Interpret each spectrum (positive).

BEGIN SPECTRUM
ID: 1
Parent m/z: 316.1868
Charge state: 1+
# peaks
• 298.1763 → 61.4 (C14H24N3O4+ (loss of H2O))
• 199.1090 → 12.9 (C9H15N2O3+ (loss of C5H11NO2))
• 175.1080 → 47.5 (C7H15N2O3+ (loss of C7H11NO2))
• 142.1228 → 7.2 (C8H16NO+ (loss of C6H10N2O4))
• 142.0868 → 5.7 (C7H12NO2+ (loss of C7H14N2O3))
• 130.0653 → 12.7 (C9H8N+ (loss of C5H18N2O5))
• 129.1026 → 22.9 (C6H13N2O+ (loss of C8H13NO4))
• 129.0850 → 4.6
• 118.0865 → 41.0 (C5H12NO2+ (loss of C9H14N2O3))
• 114.0916 → 36.6 (C6H12NO+)
• 86.0969 → 48.1 (C5H12N+)
• 84.0449 → 5.7 (C4H6NO+)
• 72.0813 → 100.0 (C4H10N+)
• 69.0704 → 18.5 (C5H9+)
• 55.0548 → 15.9 (C4H7+)
• 52.9353 → 5.2
END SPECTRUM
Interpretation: Ion C14H26N3O5+, likely [M+H]+ of C14H25N3O5; structure open. Confidence 0.99. Retention time: 1.4 min. CE 57.
Possible structures for C14H25N3O5 [M+H]+ (probability): CCC(C)C(NC=O)C(=O)NCC(=O)NC(C(=O)O)C(C)C (in silico) 0.12; other 0.88

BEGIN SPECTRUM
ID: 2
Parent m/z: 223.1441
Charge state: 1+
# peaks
• 223.1442 → 100.0 (C12H19N2O2+ (precursor))
• 177.1387 → 16.1 (C11H17N2+ (loss of CH2O2))
• 147.0917 → 1.6 (C9H11N2+ (loss of C3H8O2))
• 136.0754 → 1.7 (C8H10NO+ (loss of C4H9NO))
• 135.0918 → 5.6 (C8H11N2+ (loss of C4H8O2))
• 133.0763 → 4.5 (C8H9N2+ (loss of C4H10O2))
• 125.0473 → 12.7 (C6H7NO2+•)
• 121.0760 → 1.9 (C7H9N2+ (loss of C5H10O2))
• 120.0807 → 1.7 (C8H10N+ (loss of C4H9NO2))
• 120.0683 → 2.2 (C7H8N2+•)
• 109.0764 → 13.9 (C6H9N2+ (loss of C6H10O2))
• 108.0685 → 12.0 (C6H8N2+•)
• 107.0605 → 1.3 (C6H7N2+ (loss of C6H12O2))
• 95.0493 → 2.1 (C6H7O+ (loss of C6H12N2O))
• 94.0653 → 4.3 (C6H8N+ (loss of C6H11NO2))
• 93.0577 → 8.6 (C6H7N+•)
• 92.0498 → 1.6 (C6H6N+ (loss of C6H13NO2))
• 91.0546 → 1.4 (C7H7+ (loss of C5H12N2O2))
• 82.0653 → 1.4 (C5H8N+ (loss of C7H11NO2))
• 81.0578 → 7.7
• 81.0450 → 2.4 (C4H5N2+ (loss of C8H14O2))
• 80.0501 → 6.1 (C5H6N+ (loss of C7H13NO2))
END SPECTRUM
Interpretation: Ion formula C12H19N2O2+; adduct and structure open. Confidence 1.00. Retention time: 1.4 min. CE 57.

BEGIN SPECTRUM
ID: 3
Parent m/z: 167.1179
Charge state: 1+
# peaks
• 167.1179 → 100.0 (C9H15N2O+ (precursor))
• 139.0869 → 1.3
• 139.0326 → 2.4
• 125.0910 → 3.4
• 124.0872 → 1.6
• 123.0917 → 6.6 (C7H11N2+ (loss of C2H4O))
• 121.0845 → 6.5
• 109.0763 → 75.7 (C6H9N2+ (loss of C3H6O))
• 108.0687 → 1.9
• 107.0608 → 2.1
• 104.0581 → 1.5
• 95.0606 → 1.1
• 83.0609 → 0.9
• 82.0657 → 3.5 (C5H8N+ (loss of C4H7NO))
• 80.0500 → 0.8
• 68.0499 → 1.3
• 59.0497 → 38.9 (C3H7O+ (loss of C6H8N2))
• 56.0501 → 1.1
END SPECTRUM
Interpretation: Ion formula C9H15N2O+; adduct and structure open. Confidence 0.97. Retention time: 1.4 min. CE 57.

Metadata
Instrument: Thermo Q Exactive HF hybrid Orbitrap
Material: bacterial growth medium
Medium: Brain Heart Infusion
Dose: 20 µM
Run type: medium control
Sample metadata: sample source: bacterial growth media; chromatography: HILIC; ACQUITY UPLC BEH Amide (150 x 2.1mm,1.7um)
Study: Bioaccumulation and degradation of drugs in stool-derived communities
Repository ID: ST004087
